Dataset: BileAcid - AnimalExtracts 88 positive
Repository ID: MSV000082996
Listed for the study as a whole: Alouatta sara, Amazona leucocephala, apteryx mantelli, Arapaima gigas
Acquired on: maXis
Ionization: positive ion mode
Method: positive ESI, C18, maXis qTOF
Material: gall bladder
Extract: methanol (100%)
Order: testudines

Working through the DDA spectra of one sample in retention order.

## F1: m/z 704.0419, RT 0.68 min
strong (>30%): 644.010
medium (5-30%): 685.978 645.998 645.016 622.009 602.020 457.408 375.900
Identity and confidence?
Formula C19H21ClF3N3O20 ([M+H]+), rings plus double bonds: 9. No structure assigned.
Peak formulas, by exact mass: 622.009 C18H18ClFNO20+ loss of CH4F2N2 | 644.010 C18H18ClF3NO19+ loss of CH4N2O | 645.998 C16H16ClF3N3O19+ loss of C3H6O

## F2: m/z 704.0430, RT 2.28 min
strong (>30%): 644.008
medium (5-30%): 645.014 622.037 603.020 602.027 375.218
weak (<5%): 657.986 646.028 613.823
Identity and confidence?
Ion C19H22ClF3N3O20+; neutral C19H21ClF3N3O20, RDBE 9; structure open.
Peak formulas, by exact mass: 602.027 C18H18ClFN3O17+ loss of CH4F2O3 | 644.008 C18H18ClF3NO19+ loss of CH4N2O | 657.986 C18H16ClF3NO20+ loss of CH6N2

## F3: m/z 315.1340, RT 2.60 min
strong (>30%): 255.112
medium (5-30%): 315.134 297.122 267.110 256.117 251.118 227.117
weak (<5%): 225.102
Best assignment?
Likely formula C17H18N2O4 ([M+H]+, ion C17H19N2O4+).
Ranked candidates for C17H18N2O4 [M+H]+: 0.17 DMCM, CCc1c(C(=O)OC)ncc2[nH]c3cc(OC)c(OC)cc3c12 | 0.83 something else
Peak formulas, by exact mass: 225.102 C14H13N2O+ loss of C3H6O3 | 227.117 C14H15N2O+ loss of C3H4O3 | 251.118 C16H15N2O+ loss of CH2O2 + H2O | 255.112 C15H15N2O2+ loss of C2H4O2 | 297.122 C17H17N2O3+ loss of H2O | 315.134 C17H19N2O4+ (precursor)

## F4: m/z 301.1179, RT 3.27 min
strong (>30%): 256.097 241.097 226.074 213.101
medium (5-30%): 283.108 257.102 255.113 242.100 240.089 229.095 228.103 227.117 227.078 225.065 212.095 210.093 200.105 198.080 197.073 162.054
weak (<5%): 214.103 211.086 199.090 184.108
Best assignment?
Composition C16H17N2O4+; not identified further.
Peak formulas, by exact mass: 162.054 C9H8NO2+ loss of C7H9NO2 | 211.086 C13H11N2O+ loss of C3H6O3 | 213.101 C13H13N2O+ loss of C3H4O3 | 225.065 C13H9N2O2+ loss of C3H8O2 | 226.074 C13H10N2O2+• | 227.117 C14H15N2O+ loss of C2H2O3 | 240.089 C14H12N2O2+• | 241.097 C14H13N2O2+ loss of C2H4O2 | 255.113 C15H15N2O2+ loss of CH2O2 | 256.097 C15H14NO3+ loss of CH3NO | 283.108 C16H15N2O3+ loss of H2O

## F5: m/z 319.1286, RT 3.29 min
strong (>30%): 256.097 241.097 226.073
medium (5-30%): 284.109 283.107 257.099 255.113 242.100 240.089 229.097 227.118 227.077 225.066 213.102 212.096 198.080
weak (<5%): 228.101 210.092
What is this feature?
Likely formula C16H18N2O5 ([M+H]+, ion C16H19N2O5+).
Ranked candidates for C16H18N2O5 [M+H]+: 0.10 C=CC1=C(C)C(O)(C=C2NC(=O)C(CCC(=O)O)=C2C)NC1=O | 0.08 C=CC1=C(C)C(=O)NC1(O)C=C1NC(=O)C(CCC(=O)O)=C1C | 0.05 C=CC1=C(C)C(=O)NC1=CC1(O)NC(=O)C(CCC(=O)O)=C1C | 0.77 something else
Peak formulas, by exact mass: 213.102 C13H13N2O+ loss of C3H6O4 | 225.066 C13H9N2O2+ loss of C3H10O3 | 226.073 C13H10N2O2+• | 227.118 C14H15N2O+ loss of C2H4O4 | 228.101 C14H14NO2+ loss of C2H5NO3 | 229.097 C13H13N2O2+ loss of C3H6O3 | 240.089 C14H12N2O2+• | 241.097 C14H13N2O2+ loss of C2H6O3 | 255.113 C15H15N2O2+ loss of CH2O2 + H2O | 256.097 C15H14NO3+ loss of CH5NO2 | 283.107 C16H15N2O3+ loss of 2 H2O

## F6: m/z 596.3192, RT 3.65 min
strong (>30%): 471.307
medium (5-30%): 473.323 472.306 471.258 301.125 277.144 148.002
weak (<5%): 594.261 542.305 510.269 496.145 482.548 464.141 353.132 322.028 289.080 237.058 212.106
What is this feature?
Likely formula C29H51NO8S ([M+Na]+, ion C29H51NNaO8S+).
Ranked candidates for C29H51NO8S [M+Na]+: 0.07 CC(CCC(O)C(C)C1C(O)CC2C3C(O)CC4CC(O)CCC4(C)C3CCC21C)C(=O)NCCS(=O)(=O)O (in silico) | 0.04 CC(CCC(O)C(C)C1CCC2C3C(O)CC4CC(O)CCC4(C)C3CC(O)C12C)C(=O)NCCS(=O)(=O)O (in silico) | 0.04 CC(CCCC(C)C1CC(O)C2C3CC(O)C4(O)CC(O)CCC4(C)C3CCC12C)C(=O)NCCS(=O)(=O)O | 0.85 something else
Peak formulas, by exact mass: 212.106 C14H14NO+ | 277.144 C16H21O4+ | 471.307 C27H44NaO5+ loss of C2H7NO3S | 473.323 C27H46NaO5+ loss of C2H5NO3S

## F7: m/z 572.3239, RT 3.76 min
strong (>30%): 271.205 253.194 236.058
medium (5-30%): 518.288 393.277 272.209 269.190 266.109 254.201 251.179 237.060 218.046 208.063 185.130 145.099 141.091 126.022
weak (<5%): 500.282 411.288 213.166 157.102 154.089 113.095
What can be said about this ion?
Likely formula C29H49NO8S ([M+H]+, ion C29H50NO8S+).
Peak formulas, by exact mass: 113.095 C7H13O+ | 126.022 C2H8NO3S+ | 141.091 C8H13O2+ | 208.063 C7H14NO4S+ | 236.058 C8H14NO5S+ | 251.179 C19H23+ | 253.194 C19H25+ | 254.201 C19H26+• | 269.190 C19H25O+ | 271.205 C19H27O+ | 393.277 C27H37O2+ loss of C2H13NO6S | 411.288 C27H39O3+ loss of C2H11NO5S | 500.282 C29H42NO4S+ loss of H8O4

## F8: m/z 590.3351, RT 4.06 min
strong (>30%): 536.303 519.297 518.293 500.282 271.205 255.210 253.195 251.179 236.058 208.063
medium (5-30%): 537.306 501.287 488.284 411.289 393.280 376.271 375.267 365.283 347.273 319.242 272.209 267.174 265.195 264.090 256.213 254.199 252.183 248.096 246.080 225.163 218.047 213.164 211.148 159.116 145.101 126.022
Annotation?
Likely formula C29H51NO9S ([M+H]+, ion C29H52NO9S+).
Peak formulas, by exact mass: 126.022 C2H8NO3S+ | 145.101 C11H13+ | 159.116 C12H15+ | 208.063 C7H14NO4S+ | 211.148 C16H19+ | 213.164 C16H21+ | 218.047 C8H12NO4S+ | 225.163 C17H21+ | 236.058 C8H14NO5S+ | 246.080 C6H16NO9+ | 251.179 C19H23+ | 253.195 C19H25+ | 255.210 C19H27+ | 264.090 C10H18NO5S+ | 265.195 C20H25+ | 267.174 C19H23O+ | 271.205 C19H27O+ | 319.242 C24H31+ | 347.273 C26H35+ | 365.283 C26H37O+ | 375.267 C27H35O+ | 393.280 C24H41O2S+ loss of C5H11NO7 | 411.289 C27H39O3+ loss of C2H13NO6S | 488.284 C24H42NO9+ loss of C5H10S | 500.282 C29H42NO4S+ loss of H10O5 | 518.293 C29H44NO5S+ loss of H8O4 | 536.303 C29H46NO6S+ loss of 3 H2O

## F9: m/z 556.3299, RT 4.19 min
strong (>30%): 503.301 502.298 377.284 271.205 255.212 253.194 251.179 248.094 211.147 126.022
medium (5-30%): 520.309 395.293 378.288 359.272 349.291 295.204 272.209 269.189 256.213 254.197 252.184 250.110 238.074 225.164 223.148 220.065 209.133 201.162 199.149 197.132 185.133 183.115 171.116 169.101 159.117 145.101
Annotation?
Composition C29H50NO7S+; not identified further.
Peak formulas, by exact mass: 126.022 C2H8NO3S+ | 145.101 C11H13+ | 159.117 C12H15+ | 169.101 C13H13+ | 171.116 C13H15+ | 185.133 C14H17+ | 197.132 C15H17+ | 209.133 C16H17+ | 211.147 C16H19+ | 223.148 C17H19+ | 225.164 C17H21+ | 238.074 C8H16NO5S+ | 248.094 C10H18NO4S+ | 250.110 C10H20NO4S+ | 251.179 C19H23+ | 253.194 C19H25+ | 269.189 C19H25O+ | 271.205 C19H27O+ | 295.204 C21H27O+ | 349.291 C23H41S+ | 359.272 C27H35+ loss of C2H15NO7S | 377.284 C27H37O+ loss of C2H13NO6S | 395.293 C27H39O2+ loss of C2H11NO5S | 502.298 C29H44NO4S+ loss of 3 H2O | 520.309 C29H46NO5S+ loss of 2 H2O

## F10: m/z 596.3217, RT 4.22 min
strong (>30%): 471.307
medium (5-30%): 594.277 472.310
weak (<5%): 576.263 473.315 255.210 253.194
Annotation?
Likely formula C29H51NO8S ([M+Na]+, ion C29H51NNaO8S+).
Ranked candidates for C29H51NO8S [M+Na]+: 0.07 CC(CCC(O)C(C)C1C(O)CC2C3C(O)CC4CC(O)CCC4(C)C3CCC21C)C(=O)NCCS(=O)(=O)O (in silico) | 0.04 CC(CCC(O)C(C)C1CCC2C3C(O)CC4CC(O)CCC4(C)C3CC(O)C12C)C(=O)NCCS(=O)(=O)O (in silico) | 0.04 CC(CCCC(C)C1CC(O)C2C3CC(O)C4(O)CC(O)CCC4(C)C3CCC12C)C(=O)NCCS(=O)(=O)O | 0.85 something else
Peak formulas, by exact mass: 253.194 C19H25+ | 255.210 C19H27+ | 471.307 C27H44NaO5+ loss of C2H7NO3S

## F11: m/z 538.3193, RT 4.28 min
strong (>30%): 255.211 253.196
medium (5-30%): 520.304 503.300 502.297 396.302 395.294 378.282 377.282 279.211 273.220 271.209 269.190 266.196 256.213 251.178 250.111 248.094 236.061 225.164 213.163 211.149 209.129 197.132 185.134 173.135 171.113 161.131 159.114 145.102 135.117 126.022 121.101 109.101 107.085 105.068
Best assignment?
Composition C29H48NO6S+; not identified further.
Peak formulas, by exact mass: 107.085 C8H11+ | 109.101 C8H13+ | 121.101 C9H13+ | 126.022 C2H8NO3S+ | 135.117 C10H15+ | 173.135 C10H21S+ | 197.132 C15H17+ | 213.163 C16H21+ | 225.164 C17H21+ | 248.094 C10H18NO4S+ | 250.111 C10H20NO4S+ | 251.178 C19H23+ | 255.211 C19H27+ | 266.196 C12H28NO5+ | 269.190 C19H25O+ | 271.209 C16H31OS+ | 273.220 C19H29O+ | 279.211 C21H27+ | 377.282 C27H37O+ loss of C2H11NO5S | 395.294 C27H39O2+ loss of C2H9NO4S | 396.302 C27H40O2+• | 502.297 C29H44NO4S+ loss of 2 H2O

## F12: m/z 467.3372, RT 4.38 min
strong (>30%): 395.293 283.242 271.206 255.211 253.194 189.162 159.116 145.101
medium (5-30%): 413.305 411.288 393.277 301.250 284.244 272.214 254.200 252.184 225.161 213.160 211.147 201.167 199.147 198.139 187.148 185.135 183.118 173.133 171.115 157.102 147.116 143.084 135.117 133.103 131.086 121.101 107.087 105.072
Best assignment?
Likely formula C27H46O6 ([M+H]+, ion C27H47O6+). Likely class: Steroids and steroid derivatives.
Ranked candidates for C27H46O6 [M+H]+: 0.07 CC(CCC(O)C(C)C1CCC2C3C(O)CC4CC(O)CCC4(C)C3CC(O)C12C)C(=O)O | 0.07 CC(CCC(O)C(C)C1C(O)CC2C3C(O)CC4CC(O)CCC4(C)C3CCC21C)C(=O)O | 0.05 CC(CCC(O)C(C)C1CC(O)C2C3C(O)CC4CC(O)CCC4(C)C3CCC12C)C(=O)O | 0.03 CC(CCC(O)C(C)C(=O)O)C1C(O)CC2C3C(O)CC4CC(O)CCC4(C)C3CCC21C | 0.03 CC(CCC(O)C(C)C(=O)O)C1CCC2C3C(O)CC4CC(O)CCC4(C)C3CC(O)C12C | 0.75 something else
Peak formulas, by exact mass: 121.101 C9H13+ | 131.086 C10H11+ | 135.117 C10H15+ | 145.101 C11H13+ | 147.116 C11H15+ | 157.102 C12H13+ | 159.116 C12H15+ | 187.148 C14H19+ | 199.147 C15H19+ | 211.147 C16H19+ | 253.194 C19H25+ | 255.211 C19H27+ | 395.293 C27H39O2+ loss of H8O4 | 413.305 C27H41O3+ loss of 3 H2O

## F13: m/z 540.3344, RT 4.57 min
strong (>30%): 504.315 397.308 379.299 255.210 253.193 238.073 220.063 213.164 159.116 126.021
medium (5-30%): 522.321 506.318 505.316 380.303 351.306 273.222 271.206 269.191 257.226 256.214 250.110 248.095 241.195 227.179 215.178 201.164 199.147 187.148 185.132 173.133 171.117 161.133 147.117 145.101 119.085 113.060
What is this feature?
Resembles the [M+H-H2O]+ spectrum of (((3a,7a,14a)-3,7,14-trihydroxy-24-oxocholan-24-yl)amino)ethanesulfonic acid (CC(CCC(=O)NCCS(=O)(=O)O)C1CCC2(O)C3C(O)CC4CC(O)CCC4(C)C3CCC12C, m/z 498.2884); the precursor differs by +C3H6. Ion formula C29H50NO6S+. The link is tentative.
Peak formulas, by exact mass: 119.085 C9H11+ | 126.021 C2H8NO3S+ | 145.101 C11H13+ | 147.117 C11H15+ | 159.116 C12H15+ | 171.117 C13H15+ | 173.133 C13H17+ | 185.132 C14H17+ | 187.148 C14H19+ | 199.147 C15H19+ | 201.164 C15H21+ | 213.164 C16H21+ | 215.178 C16H23+ | 227.179 C17H23+ | 241.195 C18H25+ | 248.095 C10H18NO4S+ | 250.110 C10H20NO4S+ | 255.210 C19H27+ | 271.206 C19H27O+ | 379.299 C27H39O+ loss of C2H11NO5S | 504.315 C29H46NO4S+ loss of 2 H2O

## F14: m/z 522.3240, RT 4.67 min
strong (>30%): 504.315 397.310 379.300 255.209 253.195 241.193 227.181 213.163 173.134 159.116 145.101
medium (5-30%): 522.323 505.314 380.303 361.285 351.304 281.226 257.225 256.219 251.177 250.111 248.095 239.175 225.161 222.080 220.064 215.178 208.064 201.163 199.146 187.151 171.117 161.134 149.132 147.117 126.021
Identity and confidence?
Level 3: related to the [M+H-2H2O]+ ion of taurohyocholic acid, CC(CCC(=O)NCCS(=O)(=O)O)C1CCC2C3C(O)C(O)C4CC(O)CCC4(C)C3CCC12C, with +C3H6 (+42.0470 Da). Ion formula C29H48NO5S+. The scaffold is a hypothesis.
Peak formulas, by exact mass: 126.021 C2H8NO3S+ | 145.101 C11H13+ | 147.117 C11H15+ | 149.132 C11H17+ | 159.116 C12H15+ | 171.117 C13H15+ | 187.151 C11H23S+ | 201.163 C15H21+ | 208.064 C7H14NO4S+ | 213.163 C16H21+ | 250.111 C10H20NO4S+ | 253.195 C19H25+ | 255.209 C19H27+ | 257.225 C19H29+ | 281.226 C21H29+ | 351.304 C26H39+ loss of C3H9NO5S | 379.300 C27H39O+ loss of C2H9NO4S | 397.310 C27H41O2+ loss of C2H7NO3S | 504.315 C29H46NO4S+ loss of H2O | 522.323 C29H48NO5S+ (precursor)

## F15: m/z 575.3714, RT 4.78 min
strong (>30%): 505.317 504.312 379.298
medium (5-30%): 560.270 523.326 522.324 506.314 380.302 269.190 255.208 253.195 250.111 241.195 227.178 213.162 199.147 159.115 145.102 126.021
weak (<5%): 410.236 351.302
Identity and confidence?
Likely formula C29H51NO7S ([M+NH4]+, ion C29H55N2O7S+).
Ranked candidates for C29H51NO7S [M+NH4]+: 0.47 CC(CCCC(C)C1CCC2C3C(O)CC4CC(O)CCC4(C)C3CC(O)C12C)C(=O)NCCS(=O)(=O)O | 0.53 something else
Peak formulas, by exact mass: 145.102 C11H13+ | 199.147 C15H19+ | 227.178 C17H23+ | 241.195 C18H25+ | 250.111 C10H20NO4S+ | 253.195 C19H25+ | 269.190 C19H25O+ | 351.302 C26H39+ | 504.312 C29H46NO4S+ loss of H9NO3 | 506.314 C25H48NO7S+ loss of C4H7N | 522.324 C29H48NO5S+ loss of 2 H2O + NH3

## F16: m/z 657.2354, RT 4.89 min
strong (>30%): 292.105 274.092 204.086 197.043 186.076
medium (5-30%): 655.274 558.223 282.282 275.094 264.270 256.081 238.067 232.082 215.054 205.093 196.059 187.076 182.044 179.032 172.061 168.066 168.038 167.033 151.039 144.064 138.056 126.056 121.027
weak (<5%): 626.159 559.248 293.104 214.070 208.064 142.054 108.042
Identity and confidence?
Composition C25H41N2O18+; not identified further.
Peak formulas, by exact mass: 126.056 C6H8NO2+ | 144.064 C6H10NO3+ | 151.039 C8H7O3+ | 167.033 C8H7O4+ | 182.044 C8H8NO4+ | 186.076 C8H12NO4+ | 196.059 C9H10NO4+ | 197.043 C9H9O5+ | 204.086 C8H14NO5+ | 214.070 C9H12NO5+ | 215.054 C9H11O6+ | 232.082 C9H14NO6+ | 256.081 C11H14NO6+ | 274.092 C11H16NO7+ | 292.105 C14H16N2O5+•

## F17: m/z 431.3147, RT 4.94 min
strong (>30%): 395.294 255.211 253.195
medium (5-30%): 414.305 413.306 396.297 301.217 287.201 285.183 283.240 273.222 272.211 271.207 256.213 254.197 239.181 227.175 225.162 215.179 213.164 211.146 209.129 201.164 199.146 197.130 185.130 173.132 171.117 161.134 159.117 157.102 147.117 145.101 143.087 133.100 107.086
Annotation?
Composition C27H43O4+; not identified further.
Peak formulas, by exact mass: 107.086 C8H11+ | 133.100 C10H13+ | 145.101 C11H13+ | 147.117 C11H15+ | 157.102 C12H13+ | 159.117 C12H15+ | 173.132 C13H17+ | 201.164 C15H21+ | 213.164 C16H21+ | 215.179 C16H23+ | 225.162 C17H21+ | 253.195 C19H25+ loss of C8H18O4 | 255.211 C19H27+ loss of C8H16O4 | 283.240 C21H31+ loss of C6H12O4 | 287.201 C19H27O2+ loss of C8H16O2 | 395.294 C27H39O2+ loss of 2 H2O | 413.306 C27H41O3+ loss of H2O

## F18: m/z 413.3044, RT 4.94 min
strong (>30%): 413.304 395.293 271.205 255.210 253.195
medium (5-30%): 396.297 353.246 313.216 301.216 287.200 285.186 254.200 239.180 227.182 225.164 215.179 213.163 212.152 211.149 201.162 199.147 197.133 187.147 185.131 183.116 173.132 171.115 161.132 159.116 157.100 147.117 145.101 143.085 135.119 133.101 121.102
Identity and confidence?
Level 3: related to the [M+H-2H2O]+ ion of trihydroxycholestanoic acid, CC(CCCC(C)C1CCC2C3C(O)CC4CC(O)CCC4(C)C3CC(O)C12C)C(=O)O, with -H2 (-2.0157 Da). Ion formula C27H41O3+. The scaffold is a hypothesis. Co-elutes with F17, which gives this ion as a fragment: possibly formed in the source.
Peak formulas, by exact mass: 133.101 C10H13+ | 143.085 C11H11+ | 145.101 C11H13+ | 147.117 C11H15+ | 157.100 C12H13+ | 159.116 C12H15+ | 161.132 C12H17+ | 173.132 C13H17+ | 183.116 C14H15+ | 185.131 C14H17+ | 187.147 C14H19+ | 197.133 C15H17+ | 199.147 C15H19+ | 213.163 C16H21+ | 215.179 C16H23+ loss of C11H18O3 | 225.164 C17H21+ loss of C10H20O3 | 253.195 C19H25+ loss of C8H16O3 | 255.210 C19H27+ loss of C8H14O3 | 287.200 C19H27O2+ loss of C8H14O | 301.216 C20H29O2+ loss of C7H12O | 313.216 C21H29O2+ loss of C6H12O | 353.246 C24H33O2+ loss of C3H8O | 395.293 C27H39O2+ loss of H2O | 413.304 C27H41O3+ (precursor)
